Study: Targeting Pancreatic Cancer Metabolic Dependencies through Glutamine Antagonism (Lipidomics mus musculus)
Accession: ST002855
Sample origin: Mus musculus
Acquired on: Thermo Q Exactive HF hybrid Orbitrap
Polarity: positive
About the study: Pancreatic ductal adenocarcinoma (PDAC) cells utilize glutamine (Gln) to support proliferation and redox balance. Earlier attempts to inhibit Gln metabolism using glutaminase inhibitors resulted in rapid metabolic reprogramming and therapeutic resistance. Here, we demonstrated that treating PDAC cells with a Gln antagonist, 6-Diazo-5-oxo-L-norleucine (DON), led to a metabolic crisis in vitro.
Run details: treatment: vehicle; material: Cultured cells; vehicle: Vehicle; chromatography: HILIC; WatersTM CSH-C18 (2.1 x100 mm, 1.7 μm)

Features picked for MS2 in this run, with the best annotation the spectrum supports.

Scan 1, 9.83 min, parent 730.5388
strong (>30%): 86.0972 [C5H12N+] 184.0736 [C5H15NO4P+] 730.5398 [precursor]
medium (5-30%): 60.0817 [C3H10N+] 71.0737 98.9848 [H4O4P+] 125.0002 [C2H6O4P+]
weak (<5%): 52.9682 104.1079 131.0951 271.7130 587.2724 594.8918 642.2247
Call: Lipid: PC 32:2 (C40H76NO8P, [M+H]+).

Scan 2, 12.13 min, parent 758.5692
strong (>30%): 86.0971 [C5H12N+] 184.0735 [C5H15NO4P+] 758.5706 [precursor]
medium (5-30%): 60.0815 [C3H10N+] 71.0737 98.9848 [H4O4P+] 125.0000 [C2H6O4P+]
weak (<5%): 56.0503 104.1077 121.9340 153.2008 330.3192 524.0490 568.5936
Call: Level 3: PC 34:2 | C42H80NO8P | [M+H]+. Sum composition; the individual chains are not resolved.

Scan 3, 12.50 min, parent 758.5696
strong (>30%): 86.0972 [C5H12N+] 184.0736 [C5H15NO4P+] 758.5703 [precursor]
medium (5-30%): 60.0816 [C3H10N+] 71.0738 98.9849 [H4O4P+] 125.0002 [C2H6O4P+]
weak (<5%): 104.1076
Call: Fragments are those of a phosphatidylcholine. Mass fits PC 34:2, C42H80NO8P, as [M+H]+. Sum composition; the individual chains are not resolved.

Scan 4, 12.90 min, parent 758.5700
strong (>30%): 86.0972 [C5H12N+] 184.0736 [C5H15NO4P+] 758.5706 [precursor]
medium (5-30%): 60.0817 [C3H10N+] 71.0738 98.9847 [H4O4P+] 125.0002 [C2H6O4P+]
weak (<5%): 56.0502 67.0899 104.1078 301.8749 303.8200
Call: [M+H]+ of PC 34:2, C42H80NO8P (rule-based lipid annotation).

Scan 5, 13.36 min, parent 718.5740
strong (>30%): 86.0971 [C5H12N+] 184.0734 [C9H12O4+•] 718.5747 [precursor]
medium (5-30%): 60.0816 [C3H10N+] 71.0736 98.9847 [H4O4P+] 125.0000 [C2H6O4P+]
weak (<5%): 56.0499 104.1074 154.8235 242.8568 273.9369 430.3707 460.5161
Call: Level 3: PC O-32:1 | C40H80NO7P | [M+H]+.

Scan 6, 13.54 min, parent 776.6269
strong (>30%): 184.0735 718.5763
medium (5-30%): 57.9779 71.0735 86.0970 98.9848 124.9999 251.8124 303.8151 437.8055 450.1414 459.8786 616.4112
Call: No annotation.

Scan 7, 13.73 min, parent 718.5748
strong (>30%): 86.0972 [C5H12N+] 184.0736 [C5H15NO4P+] 718.5762 [precursor]
medium (5-30%): 60.0816 [C3H10N+] 71.0738 98.9846 [H4O4P+] 125.0002 [C2H6O4P+]
weak (<5%): 56.0502 157.1979 303.8683 460.6847 706.4255
Call: [M+H]+ of PC O-32:1, C40H80NO7P (rule-based lipid annotation).

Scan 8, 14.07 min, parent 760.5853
strong (>30%): 86.0972 [C5H12N+] 184.0736 [C5H15NO4P+] 760.5884 [precursor]
medium (5-30%): 60.0816 [C3H10N+] 71.0738 98.9849 [H4O4P+] 125.0002 [C2H6O4P+]
weak (<5%): 56.0502 99.0648 217.0048
Call: [M+H]+ of PC 34:1, C42H82NO8P (rule-based lipid annotation). Sum composition; the individual chains are not resolved.

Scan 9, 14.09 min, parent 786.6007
strong (>30%): 86.0971 [C5H12N+] 184.0736 [C5H15NO4P+] 786.6015 [precursor]
medium (5-30%): 60.0816 [C3H10N+] 71.0737 98.9846 [H4O4P+] 125.0002 [C2H6O4P+]
weak (<5%): 56.0504 104.1075 259.2756 552.8205 696.1996
Call: phosphatidylcholine; PC 36:2; C44H84NO8P; [M+H]+.

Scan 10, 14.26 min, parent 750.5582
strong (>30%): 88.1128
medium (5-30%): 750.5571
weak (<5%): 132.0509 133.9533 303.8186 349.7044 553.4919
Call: Unknown.

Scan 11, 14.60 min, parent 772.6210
strong (>30%): 86.0971 [C5H12N+] 184.0735 [C5H15NO4P+] 772.6228 [precursor]
medium (5-30%): 60.0816 [C3H10N+] 71.0737 98.9848 [H4O4P+] 125.0001 [C2H6O4P+]
weak (<5%): 56.0505 70.0518 104.1076 116.9051 230.9573 472.8668 620.0244
Call: [M+H]+ of PC O-36:2, C44H86NO7P (rule-based lipid annotation).
